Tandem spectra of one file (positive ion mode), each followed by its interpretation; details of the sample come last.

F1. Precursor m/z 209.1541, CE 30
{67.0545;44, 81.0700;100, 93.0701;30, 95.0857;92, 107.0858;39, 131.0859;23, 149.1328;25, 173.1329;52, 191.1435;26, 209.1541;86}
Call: The ion is C13H21O2+. RT = 1.0 min.
Peak assignments: m/z 67.0545 C5H7+ | m/z 81.0700 C6H9+ | m/z 93.0701 C7H9+ | m/z 95.0857 C7H11+ | m/z 107.0858 C8H11+ | m/z 131.0859 C10H11+ | m/z 149.1328 C11H17+ | m/z 173.1329 C13H17+ | m/z 191.1435 C13H19O+ | m/z 209.1541 C13H21O2+ precursor

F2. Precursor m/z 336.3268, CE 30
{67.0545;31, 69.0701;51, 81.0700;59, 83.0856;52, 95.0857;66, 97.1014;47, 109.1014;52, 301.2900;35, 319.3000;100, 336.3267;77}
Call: The ion is C22H42NO+. RT = 1.0 min.
Peak assignments: m/z 67.0545 C5H7+ | m/z 69.0701 C5H9+ | m/z 81.0700 C6H9+ | m/z 83.0856 C6H11+ | m/z 95.0857 C7H11+ | m/z 97.1014 C7H13+ | m/z 109.1014 C8H13+ | m/z 301.2900 C22H37+ | m/z 319.3000 C22H39O+ | m/z 336.3267 C22H42NO+ precursor

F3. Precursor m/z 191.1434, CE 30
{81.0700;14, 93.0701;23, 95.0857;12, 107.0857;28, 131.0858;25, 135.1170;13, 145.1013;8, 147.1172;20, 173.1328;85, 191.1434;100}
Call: The ion is C13H19O+. RT = 1.1 min.
Peak assignments: m/z 81.0700 C6H9+ | m/z 93.0701 C7H9+ | m/z 95.0857 C7H11+ | m/z 107.0857 C8H11+ | m/z 131.0858 C10H11+ | m/z 135.1170 C10H15+ | m/z 145.1013 C11H13+ | m/z 147.1172 C11H15+ | m/z 173.1328 C13H17+ | m/z 191.1434 C13H19O+ precursor

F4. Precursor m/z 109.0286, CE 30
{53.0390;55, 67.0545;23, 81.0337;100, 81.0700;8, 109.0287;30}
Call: The ion is C6H5O2+. May be an in-source fragment. RT = 1.1 min.
Peak assignments: m/z 53.0390 C4H5+ | m/z 81.0337 C5H5O+ | m/z 109.0287 C6H5O2+ precursor

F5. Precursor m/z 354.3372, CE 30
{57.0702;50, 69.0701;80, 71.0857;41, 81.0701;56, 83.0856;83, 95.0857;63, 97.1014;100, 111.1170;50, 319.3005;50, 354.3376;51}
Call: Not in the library, but it fragments like FA 22:1 amide offset by +15.9949 = +O. Likely C22H43NO2, observed as [M+H]+. Likely change: an extra oxygen (hydroxylated or oxidized form). Treat the relationship as a lead only. RT = 1.1 min.
Peak assignments: m/z 57.0702 C4H9+ | m/z 69.0701 C5H9+ | m/z 71.0857 C5H11+ | m/z 81.0701 C6H9+ | m/z 83.0856 C6H11+ | m/z 95.0857 C7H11+ | m/z 97.1014 C7H13+ | m/z 111.1170 C8H15+ | m/z 319.3005 C22H39O+ | m/z 354.3376 C22H44NO2+ precursor

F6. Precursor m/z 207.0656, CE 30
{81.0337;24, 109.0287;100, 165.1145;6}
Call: The ion is C11H11O4+. RT = 1.1 min.
Peak assignments: m/z 81.0337 C5H5O+ | m/z 109.0287 C6H5O2+

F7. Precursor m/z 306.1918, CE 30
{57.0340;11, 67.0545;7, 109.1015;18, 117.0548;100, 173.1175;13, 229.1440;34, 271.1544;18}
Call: The ion is C14H28NO6+. RT = 1.1 min.
Peak assignments: m/z 57.0340 C3H5O+ | m/z 67.0545 C5H7+ | m/z 109.1015 C8H13+ | m/z 117.0548 C5H9O3+ | m/z 173.1175 C9H17O3+ | m/z 229.1440 C12H21O4+ | m/z 271.1544 C14H23O5+

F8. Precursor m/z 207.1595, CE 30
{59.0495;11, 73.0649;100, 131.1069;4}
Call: C10H23O4+; most likely C10H22O4 as [M+H]+. No structure assigned. Class: Organooxygen compounds. RT = 1.1 min.
Possible structures for C10H22O4 [M+H]+ (probability): COCC(C)OCC(C)OCC(C)O, p=0.37 | 2-[2-(2-methoxypropoxy)propoxy]propan-1-ol, COC(C)COC(C)COC(C)CO, p=0.07 | 1-[2-(2-methoxypropoxy)propoxy]propan-2-ol, COC(C)COC(C)COCC(C)O, p=0.05 | not listed, p=0.51
Peak assignments: m/z 59.0495 C3H7O+ | m/z 73.0649 C4H9O+ | m/z 131.1069 C7H15O2+

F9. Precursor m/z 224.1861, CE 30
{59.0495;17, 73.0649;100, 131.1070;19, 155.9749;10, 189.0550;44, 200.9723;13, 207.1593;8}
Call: C10H26NO4+; most likely C10H22O4 as [M+NH4]+. No structure assigned. Class: Organooxygen compounds. RT = 1.1 min.
Possible structures for C10H22O4 [M+NH4]+ (probability): COCC(C)OCC(C)OCC(C)O, p=0.25 | not listed, p=0.75
Peak assignments: m/z 59.0495 C3H7O+ | m/z 73.0649 C4H9O+ | m/z 131.1070 C7H15O2+ | m/z 207.1593 C10H23O4+

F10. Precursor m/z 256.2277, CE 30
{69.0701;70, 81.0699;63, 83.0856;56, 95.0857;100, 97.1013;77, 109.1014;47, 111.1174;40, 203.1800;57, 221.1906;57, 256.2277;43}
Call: The ion is C15H30NO2+. RT = 1.1 min.
Peak assignments: m/z 69.0701 C5H9+ | m/z 81.0699 C6H9+ | m/z 83.0856 C6H11+ | m/z 95.0857 C7H11+ | m/z 97.1013 C7H13+ | m/z 109.1014 C8H13+ | m/z 111.1174 C8H15+ | m/z 203.1800 C15H23+ | m/z 221.1906 C15H25O+ | m/z 256.2277 C15H30NO2+ precursor

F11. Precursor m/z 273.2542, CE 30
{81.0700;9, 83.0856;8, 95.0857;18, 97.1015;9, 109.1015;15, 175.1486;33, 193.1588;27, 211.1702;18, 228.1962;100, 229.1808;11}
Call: The ion is C15H33N2O2+. This ion alone may not settle the call. RT = 1.1 min.
Peak assignments: m/z 81.0700 C6H9+ | m/z 83.0856 C6H11+ | m/z 95.0857 C7H11+ | m/z 97.1015 C7H13+ | m/z 109.1015 C8H13+ | m/z 228.1962 C13H26NO2+

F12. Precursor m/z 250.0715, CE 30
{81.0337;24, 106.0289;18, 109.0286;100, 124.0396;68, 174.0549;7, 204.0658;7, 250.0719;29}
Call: Level 4: C12H11NO5 | [M+H]+. RT = 1.1 min.
Peak assignments: m/z 81.0337 C5H5O+ | m/z 106.0289 C6H4NO+ | m/z 109.0286 C6H5O2+ | m/z 124.0396 C6H6NO2+ | m/z 174.0549 C10H8NO2+ | m/z 204.0658 C11H10NO3+ | m/z 250.0719 C12H12NO5+ precursor

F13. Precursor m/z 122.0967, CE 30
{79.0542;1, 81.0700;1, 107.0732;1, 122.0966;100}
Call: The ion is C8H12N+. Class: Pyridines and derivatives. RT = 1.1 min.
Peak assignments: m/z 79.0542 C6H7+ | m/z 81.0700 C6H9+ | m/z 107.0732 C7H9N+• | m/z 122.0966 C8H12N+ precursor

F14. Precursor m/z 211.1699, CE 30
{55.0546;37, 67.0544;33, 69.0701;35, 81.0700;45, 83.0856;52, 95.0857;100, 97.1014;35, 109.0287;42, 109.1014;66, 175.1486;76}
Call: The ion is C13H23O2+. RT = 1.1 min.
Peak assignments: m/z 55.0546 C4H7+ | m/z 67.0544 C5H7+ | m/z 69.0701 C5H9+ | m/z 81.0700 C6H9+ | m/z 83.0856 C6H11+ | m/z 95.0857 C7H11+ | m/z 97.1014 C7H13+ | m/z 109.1014 C8H13+ | m/z 175.1486 C13H19+

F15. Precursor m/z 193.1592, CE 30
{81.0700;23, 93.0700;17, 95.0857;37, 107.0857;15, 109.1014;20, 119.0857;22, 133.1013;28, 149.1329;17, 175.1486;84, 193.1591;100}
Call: The ion is C13H21O+. May be an in-source fragment. Possibly an in-source product of F11. RT = 1.1 min.
Peak assignments: m/z 81.0700 C6H9+ | m/z 93.0700 C7H9+ | m/z 95.0857 C7H11+ | m/z 107.0857 C8H11+ | m/z 109.1014 C8H13+ | m/z 119.0857 C9H11+ | m/z 133.1013 C10H13+ | m/z 149.1329 C11H17+ | m/z 175.1486 C13H19+ | m/z 193.1591 C13H21O+ precursor

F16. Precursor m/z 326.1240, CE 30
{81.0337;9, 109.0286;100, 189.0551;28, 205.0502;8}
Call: C15H20NO7+; most likely C15H16O7 as [M+NH4]+. No structure assigned. Class: Organooxygen compounds. RT = 1.1 min.
Peak assignments: m/z 81.0337 C5H5O+ | m/z 109.0286 C6H5O2+ | m/z 189.0551 C11H9O3+ | m/z 205.0502 C11H9O4+

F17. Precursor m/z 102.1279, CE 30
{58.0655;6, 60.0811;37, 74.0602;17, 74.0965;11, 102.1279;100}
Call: The ion is C6H16N+. Class: Organonitrogen compounds. RT = 1.1 min.
Peak assignments: m/z 58.0655 C3H8N+ | m/z 60.0811 C3H10N+ | m/z 74.0965 C4H12N+ | m/z 102.1279 C6H16N+ precursor

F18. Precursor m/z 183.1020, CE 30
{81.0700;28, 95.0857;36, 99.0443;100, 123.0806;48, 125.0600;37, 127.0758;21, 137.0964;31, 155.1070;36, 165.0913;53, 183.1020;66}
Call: The ion is C10H15O3+. RT = 1.2 min.
Peak assignments: m/z 81.0700 C6H9+ | m/z 95.0857 C7H11+ | m/z 99.0443 C5H7O2+ | m/z 123.0806 C8H11O+ | m/z 125.0600 C7H9O2+ | m/z 127.0758 C7H11O2+ | m/z 137.0964 C9H13O+ | m/z 155.1070 C9H15O2+ | m/z 165.0913 C10H13O2+ | m/z 183.1020 C10H15O3+ precursor

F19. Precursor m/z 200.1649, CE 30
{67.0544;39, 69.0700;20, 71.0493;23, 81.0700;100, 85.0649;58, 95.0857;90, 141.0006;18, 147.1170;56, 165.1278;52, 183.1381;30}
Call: The ion is C11H22NO2+. RT = 1.2 min.
Peak assignments: m/z 67.0544 C5H7+ | m/z 69.0700 C5H9+ | m/z 71.0493 C4H7O+ | m/z 81.0700 C6H9+ | m/z 85.0649 C5H9O+ | m/z 95.0857 C7H11+ | m/z 147.1170 C11H15+ | m/z 165.1278 C11H17O+ | m/z 183.1381 C11H19O2+

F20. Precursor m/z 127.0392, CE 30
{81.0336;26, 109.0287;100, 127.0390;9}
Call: The ion is C6H7O3+. RT = 1.2 min.
Peak assignments: m/z 81.0336 C5H5O+ | m/z 109.0287 C6H5O2+ | m/z 127.0390 C6H7O3+ precursor

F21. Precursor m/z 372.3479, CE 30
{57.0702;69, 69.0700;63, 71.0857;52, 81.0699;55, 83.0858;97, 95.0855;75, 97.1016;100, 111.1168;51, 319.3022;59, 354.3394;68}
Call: The ion is C22H46NO3+. RT = 1.2 min.
Peak assignments: m/z 57.0702 C4H9+ | m/z 69.0700 C5H9+ | m/z 71.0857 C5H11+ | m/z 81.0699 C6H9+ | m/z 83.0858 C6H11+ | m/z 95.0855 C7H11+ | m/z 97.1016 C7H13+ | m/z 111.1168 C8H15+

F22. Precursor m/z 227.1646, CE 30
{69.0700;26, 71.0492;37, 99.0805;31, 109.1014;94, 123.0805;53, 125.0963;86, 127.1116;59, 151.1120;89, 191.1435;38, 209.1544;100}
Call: C13H23O3+; most likely C13H22O3 as [M+H]+. No structure assigned. RT = 1.2 min.
Possible structures for C13H22O3 [M+H]+ (probability): 6,6-dimethyl-2,5,10-undecanetrione, CC(=O)CCCC(C)(C)C(=O)CCC(C)=O, p=0.19 | not listed, p=0.81
Peak assignments: m/z 69.0700 C5H9+ | m/z 71.0492 C4H7O+ | m/z 99.0805 C6H11O+ | m/z 109.1014 C8H13+ | m/z 123.0805 C8H11O+ | m/z 125.0963 C8H13O+ | m/z 127.1116 C8H15O+ | m/z 151.1120 C10H15O+ | m/z 191.1435 C13H19O+ | m/z 209.1544 C13H21O2+

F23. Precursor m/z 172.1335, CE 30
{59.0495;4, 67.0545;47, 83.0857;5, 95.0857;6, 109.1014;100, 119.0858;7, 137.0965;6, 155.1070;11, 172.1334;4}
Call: The ion is C9H18NO2+. RT = 1.2 min.
Peak assignments: m/z 59.0495 C3H7O+ | m/z 67.0545 C5H7+ | m/z 83.0857 C6H11+ | m/z 95.0857 C7H11+ | m/z 109.1014 C8H13+ | m/z 119.0858 C9H11+ | m/z 137.0965 C9H13O+ | m/z 155.1070 C9H15O2+ | m/z 172.1334 C9H18NO2+ precursor

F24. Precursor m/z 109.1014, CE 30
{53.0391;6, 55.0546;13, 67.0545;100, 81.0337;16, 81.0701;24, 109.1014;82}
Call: The ion is C8H13+. RT = 1.2 min.
Peak assignments: m/z 53.0391 C4H5+ | m/z 55.0546 C4H7+ | m/z 67.0545 C5H7+ | m/z 81.0701 C6H9+ | m/z 109.1014 C8H13+ precursor

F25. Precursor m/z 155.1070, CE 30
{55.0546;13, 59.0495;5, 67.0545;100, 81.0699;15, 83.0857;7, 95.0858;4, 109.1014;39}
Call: C9H15O2+; most likely C9H14O2 as [M+H]+. No structure assigned. RT = 1.2 min.
Peak assignments: m/z 55.0546 C4H7+ | m/z 59.0495 C3H7O+ | m/z 67.0545 C5H7+ | m/z 81.0699 C6H9+ | m/z 83.0857 C6H11+ | m/z 95.0858 C7H11+ | m/z 109.1014 C8H13+

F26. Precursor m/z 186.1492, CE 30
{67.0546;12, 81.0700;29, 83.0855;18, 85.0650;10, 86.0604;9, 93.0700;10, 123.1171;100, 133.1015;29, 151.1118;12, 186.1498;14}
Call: The ion is C10H20NO2+. RT = 1.2 min.
Peak assignments: m/z 67.0546 C5H7+ | m/z 81.0700 C6H9+ | m/z 83.0855 C6H11+ | m/z 85.0650 C5H9O+ | m/z 86.0604 C4H8NO+ | m/z 93.0700 C7H9+ | m/z 123.1171 C9H15+ | m/z 133.1015 C10H13+ | m/z 151.1118 C10H15O+ | m/z 186.1498 C10H20NO2+ precursor

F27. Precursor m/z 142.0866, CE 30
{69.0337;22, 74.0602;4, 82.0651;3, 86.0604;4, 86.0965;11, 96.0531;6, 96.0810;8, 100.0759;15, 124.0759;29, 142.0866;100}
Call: The ion is C7H12NO2+. RT = 1.2 min.
Possible structures for C7H11NO2 [M+H]+ (probability): 1-(2-oxopropyl)pyrrolidin-2-one, CC(=O)CN1CCCC1=O, p=0.33 | not listed, p=0.67
Peak assignments: m/z 69.0337 C4H5O+ | m/z 74.0602 C3H8NO+ | m/z 82.0651 C5H8N+ | m/z 86.0604 C4H8NO+ | m/z 86.0965 C5H12N+ | m/z 96.0810 C6H10N+ | m/z 100.0759 C5H10NO+ | m/z 124.0759 C7H10NO+ | m/z 142.0866 C7H12NO2+ precursor

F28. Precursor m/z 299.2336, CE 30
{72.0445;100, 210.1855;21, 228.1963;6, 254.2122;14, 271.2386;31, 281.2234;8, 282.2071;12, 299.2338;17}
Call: Best ion formula, uncertain: C16H31N2O3+. RT = 1.3 min.
Peak assignments: m/z 72.0445 C3H6NO+ | m/z 210.1855 C13H24NO+ | m/z 228.1963 C13H26NO2+ | m/z 254.2122 C15H28NO2+ | m/z 271.2386 C15H31N2O2+ | m/z 281.2234 C16H29N2O2+ | m/z 282.2071 C16H28NO3+ | m/z 299.2338 C16H31N2O3+ precursor

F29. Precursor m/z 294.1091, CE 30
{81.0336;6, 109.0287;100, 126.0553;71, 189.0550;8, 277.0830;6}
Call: C13H16N3O5+; most likely C13H12N2O5 as [M+NH4]+. No structure assigned. RT = 1.3 min.
Possible structures for C13H12N2O5 [M+NH4]+ (probability): O=Cc1ccc(CNC(=O)NCc2ccc(C=O)o2)o1 (in silico), p=0.12 | not listed, p=0.88
Peak assignments: m/z 81.0336 C5H5O+ | m/z 109.0287 C6H5O2+ | m/z 126.0553 C6H8NO2+ | m/z 189.0550 C11H9O3+ | m/z 277.0830 C13H13N2O5+

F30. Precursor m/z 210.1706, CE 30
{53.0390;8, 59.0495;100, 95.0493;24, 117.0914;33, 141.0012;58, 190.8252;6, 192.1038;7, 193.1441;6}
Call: C9H24NO4+; most likely C9H20O4 as [M+NH4]+. No structure assigned. Class: Organooxygen compounds. RT = 1.3 min.
Peak assignments: m/z 53.0390 C4H5+ | m/z 59.0495 C3H7O+ | m/z 95.0493 C6H7O+ | m/z 117.0914 C6H13O2+ | m/z 193.1441 C9H21O4+

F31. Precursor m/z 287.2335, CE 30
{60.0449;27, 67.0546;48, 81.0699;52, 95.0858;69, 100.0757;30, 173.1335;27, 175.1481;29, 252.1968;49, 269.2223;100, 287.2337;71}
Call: The ion is C15H31N2O3+. RT = 1.3 min.
Peak assignments: m/z 60.0449 C2H6NO+ | m/z 67.0546 C5H7+ | m/z 81.0699 C6H9+ | m/z 95.0858 C7H11+ | m/z 100.0757 C5H10NO+ | m/z 173.1335 C13H17+ | m/z 175.1481 C13H19+ | m/z 252.1968 C15H26NO2+ | m/z 269.2223 C15H29N2O2+ | m/z 287.2337 C15H31N2O3+ precursor

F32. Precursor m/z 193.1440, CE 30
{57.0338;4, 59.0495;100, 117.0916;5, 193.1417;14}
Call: C9H21O4+; most likely C9H20O4 as [M+H]+. No structure assigned. Class: Organooxygen compounds. RT = 1.3 min.
Possible structures for C9H20O4 [M+H]+ (probability): 2-[2-(2-hydroxypropoxy)propoxy]propan-1-ol, CC(O)COC(C)COC(C)CO, p=0.19 | 1-[2-(2-hydroxypropoxy)propoxy]propan-2-ol, CC(O)COCC(C)OCC(C)O, p=0.10 | 3-[3-(3-hydroxypropoxy)propoxy]propan-1-ol, OCCCOCCCOCCCO, p=0.07 | not listed, p=0.64
Peak assignments: m/z 57.0338 C3H5O+ | m/z 59.0495 C3H7O+ | m/z 117.0916 C6H13O2+ | m/z 193.1417 C9H21O4+ precursor

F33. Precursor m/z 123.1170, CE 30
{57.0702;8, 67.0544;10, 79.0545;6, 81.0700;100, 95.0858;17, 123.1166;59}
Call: The ion is C9H15+. RT = 1.3 min.
Peak assignments: m/z 57.0702 C4H9+ | m/z 67.0544 C5H7+ | m/z 79.0545 C6H7+ | m/z 81.0700 C6H9+ | m/z 95.0858 C7H11+ | m/z 123.1166 C9H15+ precursor

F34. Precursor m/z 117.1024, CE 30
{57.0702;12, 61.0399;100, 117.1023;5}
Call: C5H13N2O+; most likely C5H12N2O as [M+H]+. No structure assigned. RT = 1.3 min.
Possible structures for C5H12N2O [M+H]+ (probability): (1,1-Dimethylethyl)urea, CC(C)(C)NC(N)=O, p=0.14 | N-Butylurea, CCCCNC(N)=O, p=0.05 | butan-2-yl carbamimidate, CCC(C)OC(=N)N, p=0.04 | tert-butyl methanehydrazonate, CC(C)(C)OC=NN, p=0.03 | not listed, p=0.74
Peak assignments: m/z 57.0702 C4H9+ | m/z 117.1023 C5H13N2O+ precursor

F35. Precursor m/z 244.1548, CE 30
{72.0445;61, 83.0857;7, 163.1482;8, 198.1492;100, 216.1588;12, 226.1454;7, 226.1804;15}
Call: The ion is C12H22NO4+. RT = 1.3 min.
Peak assignments: m/z 72.0445 C3H6NO+ | m/z 83.0857 C6H11+ | m/z 198.1492 C11H20NO2+

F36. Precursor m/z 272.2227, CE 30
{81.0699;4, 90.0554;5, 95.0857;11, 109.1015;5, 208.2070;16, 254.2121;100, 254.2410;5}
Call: C15H30NO3+; most likely C15H29NO3 as [M+H]+. No structure assigned. RT = 1.3 min.
Possible structures for C15H29NO3 [M+H]+ (probability): 15-amino-15-oxopentadecanoic acid, NC(=O)CCCCCCCCCCCCCC(=O)O (in silico), p=0.16 | not listed, p=0.84
Peak assignments: m/z 81.0699 C6H9+ | m/z 90.0554 C3H8NO2+ | m/z 95.0857 C7H11+ | m/z 109.1015 C8H13+ | m/z 208.2070 C14H26N+ | m/z 254.2121 C15H28NO2+

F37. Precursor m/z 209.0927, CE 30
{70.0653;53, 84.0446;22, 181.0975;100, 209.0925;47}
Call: The ion is C10H13N2O3+. RT = 1.4 min.
Peak assignments: m/z 70.0653 C4H8N+ | m/z 84.0446 C4H6NO+ | m/z 181.0975 C9H13N2O2+ | m/z 209.0925 C10H13N2O3+ precursor

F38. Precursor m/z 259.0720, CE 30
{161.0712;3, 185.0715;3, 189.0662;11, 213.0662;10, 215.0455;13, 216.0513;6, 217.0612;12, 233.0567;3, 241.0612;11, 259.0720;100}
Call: C13H11N2O4+; most likely C13H10N2O4 as [M+H]+. No structure assigned. RT = 1.4 min.
Peak assignments: m/z 161.0712 C9H9N2O+ | m/z 185.0715 C11H9N2O+ | m/z 189.0662 C10H9N2O2+ | m/z 213.0662 C12H9N2O2+ | m/z 215.0455 C11H7N2O3+ | m/z 217.0612 C11H9N2O3+ | m/z 233.0567 C11H9N2O4+ | m/z 241.0612 C13H9N2O3+ | m/z 259.0720 C13H11N2O4+ precursor

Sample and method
Sample origin: Homo sapiens
Mass spectrometer: Thermo Q Exactive Plus Orbitrap
Sample: method: HILIC, positive mode; material: jejunum lumen supernatant; time: time point 1; factor: Time point 1
Dataset: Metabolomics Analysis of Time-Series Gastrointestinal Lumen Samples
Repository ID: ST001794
